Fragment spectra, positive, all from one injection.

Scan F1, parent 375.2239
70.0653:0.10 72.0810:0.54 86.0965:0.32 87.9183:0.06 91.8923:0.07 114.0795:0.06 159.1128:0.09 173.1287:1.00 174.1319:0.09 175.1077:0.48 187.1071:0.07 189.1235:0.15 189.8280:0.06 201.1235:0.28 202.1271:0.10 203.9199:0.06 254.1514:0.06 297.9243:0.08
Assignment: Ion C16H31N4O6+, likely [M+H]+ of C16H30N4O6; structure open. (p = 0.96). Retention time: 1.4 min.
Chance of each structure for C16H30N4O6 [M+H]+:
- 7% CCC(C)C(NC(=O)C(N)CO)C(=O)NC(C(=O)NCC(=O)O)C(C)C (in silico)
- 5% CC(C)CC(NC(=O)C(N)CO)C(=O)NC(C(=O)NCC(=O)O)C(C)C (in silico)
- 88% other
Peak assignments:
- 70.0653 C4H8N+
- 72.0810 C4H10N+
- 86.0965 C5H12N+
- 159.1128 C7H15N2O2+
- 173.1287 C8H17N2O2+
- 175.1077 C7H15N2O3+
- 187.1071 C8H15N2O3+
- 189.1235 C8H17N2O3+
- 201.1235 C9H17N2O3+

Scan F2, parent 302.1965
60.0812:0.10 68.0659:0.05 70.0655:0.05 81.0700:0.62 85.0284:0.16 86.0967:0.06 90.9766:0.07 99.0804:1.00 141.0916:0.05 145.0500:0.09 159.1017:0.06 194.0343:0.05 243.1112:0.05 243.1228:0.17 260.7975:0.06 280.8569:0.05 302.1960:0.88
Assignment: Ion C15H28NO5+, likely [M+H]+ of C15H27NO5; structure open. (p = 0.92). Retention time: 2.4 min.
Chance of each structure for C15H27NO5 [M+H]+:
- 12% CC1CCCC(CC(=O)OC(CC(=O)[O-])C[N+](C)(C)C)O1 (in silico)
- 3% CCC1CCC(CC(=O)OC(CC(=O)[O-])C[N+](C)(C)C)O1 (in silico)
- 85% other
Peak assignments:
- 60.0812 C3H10N+
- 70.0655 C4H8N+
- 81.0700 C6H9+
- 85.0284 C4H5O2+
- 86.0967 C5H12N+
- 99.0804 C6H11O+
- 141.0916 C8H13O2+
- 145.0500 C6H9O4+
- 159.1017 C8H15O3+
- 243.1228 C12H19O5+ (C3H9N lost)
- 302.1960 C15H28NO5+ precursor

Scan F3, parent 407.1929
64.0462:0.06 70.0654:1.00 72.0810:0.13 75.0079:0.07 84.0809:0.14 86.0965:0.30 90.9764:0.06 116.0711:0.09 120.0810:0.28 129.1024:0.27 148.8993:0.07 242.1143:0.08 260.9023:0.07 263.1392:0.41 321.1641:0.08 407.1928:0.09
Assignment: Ion C19H27N4O6+, likely [M+H]+ of C19H26N4O6; structure open. (p = 0.97). Retention time: 2.4 min.
Chance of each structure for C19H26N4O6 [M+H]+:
- 15% NC(CO)C(=O)NCC(=O)N1CCCC1C(=O)NC(Cc1ccccc1)C(=O)O (in silico)
- 85% other
Peak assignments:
- 70.0654 C4H8N+
- 72.0810 C4H10N+
- 75.0079 C2H3O3+
- 84.0809 C5H10N+
- 86.0965 C5H12N+
- 116.0711 C5H10NO2+
- 120.0810 C8H10N+
- 129.1024 C6H13N2O+
- 242.1143 C10H16N3O4+
- 263.1392 C14H19N2O3+
- 407.1928 C19H27N4O6+ precursor

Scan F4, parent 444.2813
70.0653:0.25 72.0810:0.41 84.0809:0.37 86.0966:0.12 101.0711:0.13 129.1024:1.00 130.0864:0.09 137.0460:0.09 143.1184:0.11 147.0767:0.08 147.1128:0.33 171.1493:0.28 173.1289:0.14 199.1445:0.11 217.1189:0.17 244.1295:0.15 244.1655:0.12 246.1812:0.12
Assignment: Ion C20H38N5O6+, likely [M+H]+ of C20H37N5O6; structure open. (p = 0.93). Retention time: 0.4 min.
Peak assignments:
- 70.0653 C4H8N+
- 72.0810 C4H10N+
- 84.0809 C5H10N+
- 86.0966 C5H12N+
- 101.0711 C4H9N2O+
- 129.1024 C6H13N2O+
- 130.0864 C6H12NO2+
- 137.0460 C5H5N4O+
- 143.1184 C7H15N2O+
- 147.0767 C5H11N2O3+
- 147.1128 C6H15N2O2+
- 171.1493 C9H19N2O+
- 173.1289 C8H17N2O2+
- 199.1445 C10H19N2O2+
- 217.1189 C9H17N2O4+
- 244.1295 C10H18N3O4+
- 244.1655 C11H22N3O3+
- 246.1812 C11H24N3O3+

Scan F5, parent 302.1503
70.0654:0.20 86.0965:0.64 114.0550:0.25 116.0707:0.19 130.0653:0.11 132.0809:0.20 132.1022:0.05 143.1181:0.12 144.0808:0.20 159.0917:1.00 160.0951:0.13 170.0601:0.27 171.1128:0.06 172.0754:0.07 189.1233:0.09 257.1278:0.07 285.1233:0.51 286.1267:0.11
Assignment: Tentative: trp-pro (C16H19N3O3, [M+H]+), NC(Cc1c[nH]c2ccccc12)C(=O)N1CCCC1C(=O)O, or a close isomer. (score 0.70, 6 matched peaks). Retention time: 2.5 min.
Peak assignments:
- 132.0809 C9H10N+
- 144.0808 C10H10N+
- 159.0917 C10H11N2+
- 170.0601 C11H8NO+
- 257.1278 C15H17N2O2+ (CH3NO lost)
- 285.1233 C16H17N2O3+ (NH3 lost)

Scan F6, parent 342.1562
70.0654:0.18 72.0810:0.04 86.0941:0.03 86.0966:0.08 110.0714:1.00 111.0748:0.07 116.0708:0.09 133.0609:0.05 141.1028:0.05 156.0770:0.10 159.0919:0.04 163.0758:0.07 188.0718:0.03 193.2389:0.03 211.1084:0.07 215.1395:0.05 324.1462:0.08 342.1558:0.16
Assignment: Composition C17H20N5O3+; not identified further. (p = 1.00). Retention time: 0.6 min.
Peak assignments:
- 70.0654 C4H8N+
- 86.0966 C5H12N+
- 110.0714 C5H8N3+
- 116.0708 C5H10NO2+
- 133.0609 C4H9N2O3+
- 141.1028 C7H13N2O+
- 156.0770 C6H10N3O2+
- 163.0758 C10H11O2+
- 211.1084 C10H15N2O3+
- 324.1462 C17H18N5O2+ (H2O lost)
- 342.1558 C17H20N5O3+ precursor

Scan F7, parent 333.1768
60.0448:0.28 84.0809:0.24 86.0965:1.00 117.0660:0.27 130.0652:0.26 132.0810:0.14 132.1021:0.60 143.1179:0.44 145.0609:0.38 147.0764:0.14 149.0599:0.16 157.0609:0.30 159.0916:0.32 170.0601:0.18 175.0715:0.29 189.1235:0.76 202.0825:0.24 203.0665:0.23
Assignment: Ion C13H25N4O6+, likely [M+H]+ of C13H24N4O6; structure open. Class: Polypeptides. (p = 0.97). Retention time: 0.7 min.
Chance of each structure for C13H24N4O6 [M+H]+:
- 11% Gly-Ser-Gly-Leu, CC(C)CC(NC(=O)CNC(=O)C(CO)NC(=O)CN)C(=O)O
- 11% CC(C)CC(NC(=O)CNC(=O)CNC(=O)C(N)CO)C(=O)O (in silico)
- 6% CCC(C)C(NC(=O)CNC(=O)CNC(=O)C(N)CO)C(=O)O (in silico)
- 72% other
Peak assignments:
- 60.0448 C2H6NO+
- 84.0809 C5H10N+
- 86.0965 C5H12N+
- 117.0660 C4H9N2O2+
- 130.0652 C9H8N+
- 132.0810 C9H10N+
- 132.1021 C6H14NO2+
- 143.1179 C7H15N2O+
- 145.0609 C5H9N2O3+
- 147.0764 C5H11N2O3+
- 149.0599 C9H9O2+
- 157.0609 C6H9N2O3+
- 159.0916 C10H11N2+
- 170.0601 C11H8NO+
- 175.0715 C6H11N2O4+
- 189.1235 C8H17N2O3+
- 202.0825 C7H12N3O4+
- 203.0665 C7H11N2O5+

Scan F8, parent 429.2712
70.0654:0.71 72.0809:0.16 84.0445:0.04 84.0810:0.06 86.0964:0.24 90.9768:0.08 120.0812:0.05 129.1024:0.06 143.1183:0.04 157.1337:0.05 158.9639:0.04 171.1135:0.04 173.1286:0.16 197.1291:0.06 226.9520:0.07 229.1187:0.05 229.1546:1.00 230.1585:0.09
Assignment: Ion C20H37N4O6+, likely [M+H]+ of C20H36N4O6; structure open. (p = 0.97). Retention time: 2.4 min.
Chance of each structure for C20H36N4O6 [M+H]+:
- 9% CCC(C)C(NC(=O)C1CCCN1C(=O)C(NC(=O)C(N)C(C)O)C(C)C)C(=O)O (in silico)
- 3% CC(C)CC(NC(=O)C1CCCN1C(=O)C(NC(=O)C(N)C(C)O)C(C)C)C(=O)O (in silico)
- 88% other
Peak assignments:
- 70.0654 C4H8N+
- 72.0809 C4H10N+
- 84.0810 C5H10N+
- 86.0964 C5H12N+
- 120.0812 C8H10N+
- 129.1024 C6H13N2O+
- 143.1183 C7H15N2O+
- 157.1337 C8H17N2O+
- 173.1286 C8H17N2O2+
- 197.1291 C10H17N2O2+
- 229.1187 C10H17N2O4+
- 229.1546 C11H21N2O3+

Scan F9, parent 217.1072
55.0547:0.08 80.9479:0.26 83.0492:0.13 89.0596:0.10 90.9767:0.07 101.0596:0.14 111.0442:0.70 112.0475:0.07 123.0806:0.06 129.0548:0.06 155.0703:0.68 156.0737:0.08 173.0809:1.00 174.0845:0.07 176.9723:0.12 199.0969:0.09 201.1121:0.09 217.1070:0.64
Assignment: Composition C10H17O5+; not identified further. (p = 0.99). Retention time: 2.7 min.
Peak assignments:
- 55.0547 C4H7+
- 83.0492 C5H7O+
- 89.0596 C4H9O2+
- 101.0596 C5H9O2+
- 111.0442 C6H7O2+
- 123.0806 C8H11O+ (C2H6O4 lost)
- 129.0548 C6H9O3+ (C4H8O2 lost)
- 155.0703 C8H11O3+ (C2H6O2 lost)
- 173.0809 C8H13O4+ (C2H4O lost)
- 199.0969 C10H15O4+ (H2O lost)
- 217.1070 C10H17O5+ precursor

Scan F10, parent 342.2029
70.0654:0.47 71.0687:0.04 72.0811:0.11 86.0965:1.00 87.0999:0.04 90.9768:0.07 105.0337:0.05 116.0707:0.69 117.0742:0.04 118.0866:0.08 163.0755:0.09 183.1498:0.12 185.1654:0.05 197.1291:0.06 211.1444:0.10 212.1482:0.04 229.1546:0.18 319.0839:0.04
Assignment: Ion C16H28N3O5+, likely [M+H]+ of C16H27N3O5; structure open. (p = 0.94). Retention time: 2.7 min.
Peak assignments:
- 70.0654 C4H8N+
- 72.0811 C4H10N+
- 86.0965 C5H12N+
- 105.0337 C7H5O+
- 116.0707 C5H10NO2+
- 118.0866 C5H12NO2+
- 163.0755 C10H11O2+
- 183.1498 C10H19N2O+
- 185.1654 C10H21N2O+
- 197.1291 C10H17N2O2+
- 211.1444 C11H19N2O2+
- 229.1546 C11H21N2O3+

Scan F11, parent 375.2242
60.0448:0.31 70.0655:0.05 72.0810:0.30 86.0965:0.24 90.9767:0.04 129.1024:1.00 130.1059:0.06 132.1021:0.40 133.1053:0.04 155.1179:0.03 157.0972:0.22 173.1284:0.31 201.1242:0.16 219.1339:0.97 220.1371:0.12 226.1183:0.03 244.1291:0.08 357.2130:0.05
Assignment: Ion C16H31N4O6+, likely [M+H]+ of C16H30N4O6; structure open. (p = 0.99). Retention time: 2.4 min.
Peak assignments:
- 60.0448 C2H6NO+
- 70.0655 C4H8N+
- 72.0810 C4H10N+
- 86.0965 C5H12N+
- 129.1024 C6H13N2O+
- 132.1021 C6H14NO2+
- 157.0972 C7H13N2O2+
- 173.1284 C8H17N2O2+
- 201.1242 C9H17N2O3+
- 219.1339 C9H19N2O4+
- 244.1291 C10H18N3O4+
- 357.2130 C16H29N4O5+ (H2O lost)

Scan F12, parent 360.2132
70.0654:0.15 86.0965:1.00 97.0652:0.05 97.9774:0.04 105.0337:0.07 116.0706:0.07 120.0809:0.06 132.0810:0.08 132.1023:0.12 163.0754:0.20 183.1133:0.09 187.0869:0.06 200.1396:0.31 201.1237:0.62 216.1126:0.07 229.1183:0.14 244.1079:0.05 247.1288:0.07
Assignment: Ion C16H30N3O6+, likely [M+H]+ of C16H29N3O6; structure open. (p = 0.93). Retention time: 2.6 min.
Chance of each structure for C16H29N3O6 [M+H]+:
- 10% Leu-Asp-Ile, CCC(C)C(NC(=O)C(CC(=O)O)NC(=O)C(N)CC(C)C)C(=O)O
- 8% Ile-Asp-Ile, CCC(C)C(N)C(=O)NC(CC(=O)O)C(=O)NC(C(=O)O)C(C)CC
- 6% Leu-Asp-Leu, CC(C)CC(N)C(=O)NC(CC(=O)O)C(=O)NC(CC(C)C)C(=O)O
- 4% Ile-Asp-Leu, CCC(C)C(N)C(=O)NC(CC(=O)O)C(=O)NC(CC(C)C)C(=O)O
- 72% other
Peak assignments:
- 70.0654 C4H8N+
- 86.0965 C5H12N+
- 97.0652 C6H9O+
- 105.0337 C7H5O+
- 116.0706 C5H10NO2+
- 120.0809 C8H10N+
- 132.0810 C9H10N+
- 132.1023 C6H14NO2+
- 163.0754 C10H11O2+
- 183.1133 C9H15N2O2+
- 187.0869 C11H11N2O+
- 200.1396 C9H18N3O2+
- 201.1237 C9H17N2O3+
- 229.1183 C10H17N2O4+
- 244.1079 C13H14N3O2+
- 247.1288 C10H19N2O5+

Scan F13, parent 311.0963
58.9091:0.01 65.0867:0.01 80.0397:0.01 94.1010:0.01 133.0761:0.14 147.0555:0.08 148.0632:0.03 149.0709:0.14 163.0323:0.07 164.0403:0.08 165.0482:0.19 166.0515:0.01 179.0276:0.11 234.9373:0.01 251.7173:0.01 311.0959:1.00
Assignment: Best ion formula, uncertain: C16H15N4OS+. (p = 0.56). Retention time: 2.9 min.
Peak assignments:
- 133.0761 C8H9N2+
- 147.0555 C8H7N2O+
- 148.0632 C8H8N2O+•
- 149.0709 C8H9N2O+
- 163.0323 C8H7N2S+
- 164.0403 C8H8N2S+•
- 165.0482 C8H9N2S+
- 179.0276 C8H7N2OS+
- 311.0959 C16H15N4OS+ precursor

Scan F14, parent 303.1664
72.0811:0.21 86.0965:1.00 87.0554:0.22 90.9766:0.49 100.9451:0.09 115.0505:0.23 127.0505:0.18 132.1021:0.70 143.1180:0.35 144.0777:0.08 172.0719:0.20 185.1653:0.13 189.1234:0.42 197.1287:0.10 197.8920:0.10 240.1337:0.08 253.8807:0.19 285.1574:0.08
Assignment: Ion C12H23N4O5+, likely [M+H]+ of C12H22N4O5; structure open. (p = 0.95). Retention time: 0.7 min.
Peak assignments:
- 72.0811 C4H10N+
- 86.0965 C5H12N+
- 87.0554 C3H7N2O+
- 115.0505 C4H7N2O2+
- 127.0505 C5H7N2O2+
- 132.1021 C6H14NO2+
- 143.1180 C7H15N2O+
- 144.0777 C5H10N3O2+
- 172.0719 C6H10N3O3+
- 185.1653 C10H21N2O+
- 189.1234 C8H17N2O3+
- 197.1287 C10H17N2O2+
- 240.1337 C11H18N3O3+ (CH5NO2 lost)

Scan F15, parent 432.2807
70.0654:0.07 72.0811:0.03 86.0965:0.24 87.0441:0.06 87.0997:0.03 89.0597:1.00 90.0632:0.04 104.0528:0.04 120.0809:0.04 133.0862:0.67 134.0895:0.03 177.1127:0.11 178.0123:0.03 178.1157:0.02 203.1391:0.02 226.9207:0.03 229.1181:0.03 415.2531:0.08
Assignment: Composition C18H42NO10+; not identified further. (p = 1.00). Retention time: 2.5 min.
Peak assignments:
- 87.0441 C4H7O2+
- 89.0597 C4H9O2+
- 133.0862 C6H13O3+
- 177.1127 C8H17O4+
- 415.2531 C18H39O10+ (NH3 lost)

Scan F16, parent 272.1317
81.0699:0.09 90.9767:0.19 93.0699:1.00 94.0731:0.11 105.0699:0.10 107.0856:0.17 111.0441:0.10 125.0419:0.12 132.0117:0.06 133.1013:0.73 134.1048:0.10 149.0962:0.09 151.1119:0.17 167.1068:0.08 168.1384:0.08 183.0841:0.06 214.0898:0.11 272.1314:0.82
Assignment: Best ion formula, uncertain: C13H22NO3S+. (p = 0.78). Retention time: 2.8 min.
Peak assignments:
- 81.0699 C6H9+
- 93.0699 C7H9+
- 105.0699 C8H9+
- 107.0856 C8H11+
- 111.0441 C6H7O2+
- 125.0419 C7H9S+
- 132.0117 C4H6NO2S+
- 133.1013 C10H13+
- 149.0962 C10H13O+
- 151.1119 C10H15O+
- 167.1068 C10H15O2+
- 168.1384 C10H18NO+
- 183.0841 C10H15OS+ (C3H7NO2 lost)
- 214.0898 C10H16NO2S+ (C3H6O lost)
- 272.1314 C13H22NO3S+ precursor

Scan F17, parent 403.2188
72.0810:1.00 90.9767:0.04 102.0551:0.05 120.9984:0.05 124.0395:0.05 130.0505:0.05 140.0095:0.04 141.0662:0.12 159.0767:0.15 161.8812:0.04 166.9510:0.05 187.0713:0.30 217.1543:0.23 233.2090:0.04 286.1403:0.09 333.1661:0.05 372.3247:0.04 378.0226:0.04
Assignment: Ion C17H31N4O7+, likely [M+H]+ of C17H30N4O7; structure open. (p = 0.96). Retention time: 1.2 min.
Peak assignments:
- 72.0810 C4H10N+
- 102.0551 C4H8NO2+
- 124.0395 C6H6NO2+
- 130.0505 C5H8NO3+
- 140.0095 C4H2N3O3+
- 141.0662 C6H9N2O2+
- 159.0767 C6H11N2O3+
- 187.0713 C7H11N2O4+
- 217.1543 C10H21N2O3+
- 286.1403 C12H20N3O5+
- 333.1661 C14H25N2O7+ (C3H6N2 lost)

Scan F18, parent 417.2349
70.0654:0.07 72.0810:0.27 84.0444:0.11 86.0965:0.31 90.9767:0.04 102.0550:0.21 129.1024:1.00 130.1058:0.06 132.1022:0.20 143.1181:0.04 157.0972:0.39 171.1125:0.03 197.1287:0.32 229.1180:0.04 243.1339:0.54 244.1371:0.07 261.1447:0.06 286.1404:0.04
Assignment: Ion C18H33N4O7+, likely [M+H]+ of C18H32N4O7; structure open. (p = 0.99). Retention time: 2.5 min.
Chance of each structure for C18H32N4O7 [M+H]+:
- 9% CC(C)CC(NC(=O)C(CCC(=O)O)NC(=O)C(NC(=O)CN)C(C)C)C(=O)O (in silico)
- 3% CCC(C)C(NC(=O)C(CCC(=O)O)NC(=O)C(NC(=O)CN)C(C)C)C(=O)O (in silico)
- 88% other
Peak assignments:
- 70.0654 C4H8N+
- 72.0810 C4H10N+
- 84.0444 C4H6NO+
- 86.0965 C5H12N+
- 102.0550 C4H8NO2+
- 129.1024 C6H13N2O+
- 132.1022 C6H14NO2+
- 143.1181 C7H15N2O+
- 157.0972 C7H13N2O2+
- 197.1287 C10H17N2O2+
- 243.1339 C11H19N2O4+
- 261.1447 C11H21N2O5+

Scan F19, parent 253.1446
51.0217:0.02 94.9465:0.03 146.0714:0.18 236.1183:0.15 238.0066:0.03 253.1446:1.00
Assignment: Ion C15H17N4+, likely [M+H]+ of C15H16N4; structure open. (p = 0.90). Retention time: 3.1 min.
Chance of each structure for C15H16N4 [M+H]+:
- 11% Cc1ccc(Nc2ncnc3[nH]c(C)c(C)c23)cc1
- 4% (4-benzyl-7-methylpyrrolo[2,3-d]pyrimidin-5-yl)methanamine, Cn1cc(CN)c2c(Cc3ccccc3)ncnc21
- 3% Cc1cccc(Nc2nc(C)nc3[nH]cc(C)c23)c1
- 82% other
Peak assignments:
- 146.0714 C8H8N3+
- 236.1183 C15H14N3+ (NH3 lost)
- 253.1446 C15H17N4+ precursor

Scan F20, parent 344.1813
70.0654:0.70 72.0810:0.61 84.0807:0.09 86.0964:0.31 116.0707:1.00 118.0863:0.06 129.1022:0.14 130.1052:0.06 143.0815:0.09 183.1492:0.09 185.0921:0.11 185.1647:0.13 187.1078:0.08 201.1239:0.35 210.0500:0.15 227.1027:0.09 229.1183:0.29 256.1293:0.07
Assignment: Ion C15H26N3O6+, likely [M+H]+ of C15H25N3O6; structure open. (p = 0.94). Retention time: 0.6 min.
Chance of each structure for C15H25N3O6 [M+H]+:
- 38% Val-Glu-Pro, CC(C)C(N)C(=O)NC(CCC(=O)O)C(=O)N1CCCC1C(=O)O
- 11% Glu-Val-Pro, CC(C)C(NC(=O)C(N)CCC(=O)O)C(=O)N1CCCC1C(=O)O
- 51% other
Peak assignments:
- 70.0654 C4H8N+
- 72.0810 C4H10N+
- 84.0807 C5H10N+
- 86.0964 C5H12N+
- 116.0707 C5H10NO2+
- 118.0863 C5H12NO2+
- 129.1022 C6H13N2O+
- 143.0815 C6H11N2O2+
- 183.1492 C10H19N2O+
- 185.0921 C8H13N2O3+
- 185.1647 C10H21N2O+
- 187.1078 C8H15N2O3+
- 201.1239 C9H17N2O3+
- 227.1027 C10H15N2O4+
- 229.1183 C10H17N2O4+
- 256.1293 C11H18N3O4+ (C4H8O2 lost)

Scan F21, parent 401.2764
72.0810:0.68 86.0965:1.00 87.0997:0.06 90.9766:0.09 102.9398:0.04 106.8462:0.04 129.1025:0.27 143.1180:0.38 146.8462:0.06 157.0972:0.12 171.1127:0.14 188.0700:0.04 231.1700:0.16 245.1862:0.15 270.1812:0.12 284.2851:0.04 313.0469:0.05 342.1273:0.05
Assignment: Ion C19H37N4O5+, likely [M+H]+ of C19H36N4O5; structure open. Class: Polypeptides. (p = 0.95). Retention time: 2.8 min.
Peak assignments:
- 72.0810 C4H10N+
- 86.0965 C5H12N+
- 129.1025 C6H13N2O+
- 143.1180 C7H15N2O+
- 157.0972 C7H13N2O2+
- 171.1127 C8H15N2O2+
- 188.0700 C11H10NO2+
- 231.1700 C11H23N2O3+
- 245.1862 C12H25N2O3+
- 270.1812 C13H24N3O3+

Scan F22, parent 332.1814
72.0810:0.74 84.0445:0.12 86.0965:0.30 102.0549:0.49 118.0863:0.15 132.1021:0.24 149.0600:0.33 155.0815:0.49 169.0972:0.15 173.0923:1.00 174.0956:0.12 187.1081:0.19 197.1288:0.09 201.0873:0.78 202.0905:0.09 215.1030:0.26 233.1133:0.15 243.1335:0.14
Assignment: Ion C14H26N3O6+, likely [M+H]+ of C14H25N3O6; structure open. (p = 0.98). Retention time: 1.1 min.
Peak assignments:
- 72.0810 C4H10N+
- 84.0445 C4H6NO+
- 86.0965 C5H12N+
- 102.0549 C4H8NO2+
- 118.0863 C5H12NO2+
- 132.1021 C6H14NO2+
- 149.0600 C9H9O2+
- 155.0815 C7H11N2O2+
- 169.0972 C8H13N2O2+
- 173.0923 C7H13N2O3+
- 187.1081 C8H15N2O3+
- 197.1288 C10H17N2O2+
- 201.0873 C8H13N2O4+
- 215.1030 C9H15N2O4+
- 233.1133 C9H17N2O5+ (C5H9NO lost)
- 243.1335 C11H19N2O4+ (C3H7NO2 lost)

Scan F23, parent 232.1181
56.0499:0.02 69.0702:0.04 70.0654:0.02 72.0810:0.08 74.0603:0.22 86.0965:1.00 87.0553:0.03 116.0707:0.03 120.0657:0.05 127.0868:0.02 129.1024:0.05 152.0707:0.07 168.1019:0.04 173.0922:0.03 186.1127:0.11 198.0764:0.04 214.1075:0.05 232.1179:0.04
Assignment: Composition C10H18NO5+; not identified further. Class: Carboxylic acids and derivatives. (p = 1.00). Retention time: 0.3 min.
Peak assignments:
- 69.0702 C5H9+
- 72.0810 C4H10N+
- 74.0603 C3H8NO+
- 86.0965 C5H12N+
- 120.0657 C4H10NO3+
- 152.0707 C8H10NO2+ (C2H8O3 lost)
- 168.1019 C9H14NO2+ (CH2O2 + H2O lost)
- 186.1127 C9H16NO3+ (CH2O2 lost)
- 198.0764 C9H12NO4+ (CH6O lost)
- 214.1075 C10H16NO4+ (H2O lost)
- 232.1179 C10H18NO5+ precursor

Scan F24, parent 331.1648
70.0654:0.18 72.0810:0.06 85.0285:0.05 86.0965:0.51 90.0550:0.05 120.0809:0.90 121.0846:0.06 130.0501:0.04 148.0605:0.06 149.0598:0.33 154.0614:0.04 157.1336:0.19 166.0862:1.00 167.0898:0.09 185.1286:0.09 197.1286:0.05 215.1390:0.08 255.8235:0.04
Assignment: Best ion formula, uncertain: C18H23N2O4+. Class: Carboxylic acids and derivatives. (p = 0.68). Retention time: 0.5 min.
Peak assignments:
- 70.0654 C4H8N+
- 72.0810 C4H10N+
- 85.0285 C4H5O2+
- 86.0965 C5H12N+
- 90.0550 C3H8NO2+
- 120.0809 C8H10N+
- 148.0605 C5H10NO4+
- 149.0598 C9H9O2+
- 157.1336 C8H17N2O+
- 166.0862 C9H12NO2+
- 185.1286 C9H17N2O2+
- 197.1286 C10H17N2O2+
- 215.1390 C10H19N2O3+

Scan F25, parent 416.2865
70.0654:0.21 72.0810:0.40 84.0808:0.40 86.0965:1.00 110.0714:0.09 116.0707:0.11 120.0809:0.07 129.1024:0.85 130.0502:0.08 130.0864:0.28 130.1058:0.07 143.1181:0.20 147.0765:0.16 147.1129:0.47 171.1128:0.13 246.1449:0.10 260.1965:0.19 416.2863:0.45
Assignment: Ion C19H38N5O5+, likely [M+H]+ of C19H37N5O5; structure open. Class: Polypeptides. (p = 0.96). Retention time: 0.5 min.
Peak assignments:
- 70.0654 C4H8N+
- 72.0810 C4H10N+
- 84.0808 C5H10N+
- 86.0965 C5H12N+
- 110.0714 C5H8N3+
- 116.0707 C5H10NO2+
- 120.0809 C8H10N+
- 129.1024 C6H13N2O+
- 130.0502 C5H8NO3+
- 130.0864 C6H12NO2+
- 143.1181 C7H15N2O+
- 147.0765 C5H11N2O3+
- 147.1129 C6H15N2O2+
- 171.1128 C8H15N2O2+
- 246.1449 C10H20N3O4+
- 260.1965 C12H26N3O3+
- 416.2863 C19H38N5O5+ precursor

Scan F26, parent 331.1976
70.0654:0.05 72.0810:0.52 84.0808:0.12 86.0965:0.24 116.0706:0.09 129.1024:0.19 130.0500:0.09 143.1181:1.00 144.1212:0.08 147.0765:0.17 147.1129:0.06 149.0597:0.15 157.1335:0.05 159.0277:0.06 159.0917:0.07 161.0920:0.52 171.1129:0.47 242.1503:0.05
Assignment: Ion C14H27N4O5+, likely [M+H]+ of C14H26N4O5; structure open. (p = 0.98). Retention time: 0.4 min.
Peak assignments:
- 70.0654 C4H8N+
- 72.0810 C4H10N+
- 84.0808 C5H10N+
- 86.0965 C5H12N+
- 116.0706 C5H10NO2+
- 129.1024 C6H13N2O+
- 130.0500 C5H8NO3+
- 143.1181 C7H15N2O+
- 147.0765 C5H11N2O3+
- 147.1129 C6H15N2O2+
- 149.0597 C9H9O2+
- 157.1335 C8H17N2O+
- 159.0917 C10H11N2+
- 161.0920 C6H13N2O3+
- 171.1129 C8H15N2O2+
- 242.1503 C11H20N3O3+ (C3H7NO2 lost)

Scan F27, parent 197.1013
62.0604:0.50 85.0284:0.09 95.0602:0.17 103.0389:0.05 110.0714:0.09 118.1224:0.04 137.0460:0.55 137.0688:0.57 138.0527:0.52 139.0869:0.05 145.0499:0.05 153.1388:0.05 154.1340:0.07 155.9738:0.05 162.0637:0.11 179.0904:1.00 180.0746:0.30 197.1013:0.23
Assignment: Ion C6H14N4NaO2+, likely [M+Na]+ of C6H14N4O2; structure open. (p = 0.91). Retention time: 0.3 min.
Chance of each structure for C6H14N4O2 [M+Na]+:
- 23% Arginine, NC(N)=NCCCC(N)C(=O)O
- 77% other
Peak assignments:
- 62.0604 C2H8NO+
- 85.0284 C4H5O2+
- 95.0602 C5H7N2+
- 110.0714 C5H8N3+ (CH6NNaO2 lost)
- 137.0688 C5H10N2NaO+ (CH4N2O lost)
- 138.0527 C5H9NNaO2+ (CH5N3 lost)
- 179.0904 C6H12N4NaO+ (H2O lost)
- 180.0746 C6H11N3NaO2+ (NH3 lost)
- 197.1013 C6H14N4NaO2+ precursor

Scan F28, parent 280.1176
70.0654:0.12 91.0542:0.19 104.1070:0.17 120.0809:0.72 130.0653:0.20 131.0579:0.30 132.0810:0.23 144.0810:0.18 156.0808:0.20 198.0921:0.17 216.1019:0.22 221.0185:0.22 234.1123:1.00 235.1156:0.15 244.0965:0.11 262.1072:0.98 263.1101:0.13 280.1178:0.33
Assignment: Composition C14H18NO5+; not identified further. (p = 0.99). Retention time: 0.6 min.
Peak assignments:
- 70.0654 C4H8N+
- 91.0542 C7H7+
- 120.0809 C8H10N+
- 130.0653 C9H8N+
- 132.0810 C9H10N+
- 144.0810 C10H10N+
- 156.0808 C11H10N+
- 198.0921 C13H12NO+ (CH6O4 lost)
- 216.1019 C13H14NO2+ (CH2O2 + H2O lost)
- 234.1123 C13H16NO3+ (CH2O2 lost)
- 244.0965 C14H14NO3+ (2 H2O lost)
- 262.1072 C14H16NO4+ (H2O lost)
- 280.1178 C14H18NO5+ precursor

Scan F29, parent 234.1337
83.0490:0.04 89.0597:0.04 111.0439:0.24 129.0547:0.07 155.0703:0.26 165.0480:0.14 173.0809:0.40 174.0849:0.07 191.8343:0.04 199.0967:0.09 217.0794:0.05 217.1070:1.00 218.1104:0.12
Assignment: Composition C10H20NO5+; not identified further. (p = 1.00). Retention time: 2.7 min.
Peak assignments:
- 89.0597 C4H9O2+
- 111.0439 C6H7O2+
- 129.0547 C6H9O3+
- 155.0703 C8H11O3+ (C2H9NO2 lost)
- 173.0809 C8H13O4+ (C2H7NO lost)
- 199.0967 C10H15O4+ (H2O + NH3 lost)
- 217.1070 C10H17O5+ (NH3 lost)

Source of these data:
Organism or sample type: Mus sp.
Instrument: Q Exactive
Run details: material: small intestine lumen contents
Project: Mice GI lumen contents
MassIVE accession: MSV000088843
